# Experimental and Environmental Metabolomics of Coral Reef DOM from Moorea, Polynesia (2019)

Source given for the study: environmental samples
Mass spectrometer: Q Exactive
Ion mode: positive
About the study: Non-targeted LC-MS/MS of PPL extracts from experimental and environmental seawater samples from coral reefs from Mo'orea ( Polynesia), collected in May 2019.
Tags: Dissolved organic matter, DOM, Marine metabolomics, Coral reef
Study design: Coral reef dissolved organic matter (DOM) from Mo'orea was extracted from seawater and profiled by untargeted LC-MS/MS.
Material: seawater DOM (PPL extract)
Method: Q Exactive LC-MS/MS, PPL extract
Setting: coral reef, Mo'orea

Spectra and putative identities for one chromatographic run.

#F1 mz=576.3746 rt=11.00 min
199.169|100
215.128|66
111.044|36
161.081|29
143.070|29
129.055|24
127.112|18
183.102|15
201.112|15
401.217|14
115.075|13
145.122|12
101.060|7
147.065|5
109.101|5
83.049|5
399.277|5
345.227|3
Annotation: C29H54NO10+; most likely C29H50O10 as [M+NH4]+. No structure assigned.
Annotated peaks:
  401.217 C20H33O8+
  215.128 C11H19O4+
  201.112 C10H17O4+
  199.169 C12H23O2+
  183.102 C10H15O3+
  161.081 C7H13O4+
  145.122 C8H17O2+
  143.070 C7H11O3+
  127.112 C8H15O+
  115.075 C6H11O2+
  111.044 C6H7O2+
  109.101 C8H13+
  101.060 C5H9O2+
  83.049 C5H7O+

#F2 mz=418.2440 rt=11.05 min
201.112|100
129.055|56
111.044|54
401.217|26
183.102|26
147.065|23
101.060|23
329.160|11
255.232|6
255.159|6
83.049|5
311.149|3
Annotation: [M+NH4]+ of C20H32O8. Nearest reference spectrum (AA-BD)2 cylic, O=C1CCCCC(=O)OCCCCOC(=O)CCCCC(=O)OCCCCO1; the fit is partial, so an isomer is as likely.
Annotated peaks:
  401.217 C20H33O8+ (loss of NH3)
  255.159 C14H23O4+
  201.112 C10H17O4+
  183.102 C10H15O3+
  111.044 C6H7O2+
  101.060 C5H9O2+
  83.049 C5H7O+

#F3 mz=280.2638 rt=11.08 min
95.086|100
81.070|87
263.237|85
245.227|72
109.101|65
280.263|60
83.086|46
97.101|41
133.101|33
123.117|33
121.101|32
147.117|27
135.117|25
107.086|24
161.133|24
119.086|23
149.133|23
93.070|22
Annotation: The ion is C18H34NO+. Class: Fatty Acyls.
Annotated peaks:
  280.263 precursor
  263.237 C18H31O+ (loss of NH3)
  245.227 C18H29+ (loss of H2O + NH3)
  149.133 C11H17+
  147.117 C11H15+
  135.117 C10H15+
  133.101 C10H13+
  123.117 C9H15+
  121.101 C9H13+
  119.086 C9H11+
  109.101 C8H13+
  107.086 C8H11+
  97.101 C7H13+
  95.086 C7H11+
  93.070 C7H9+
  83.086 C6H11+
  81.070 C6H9+
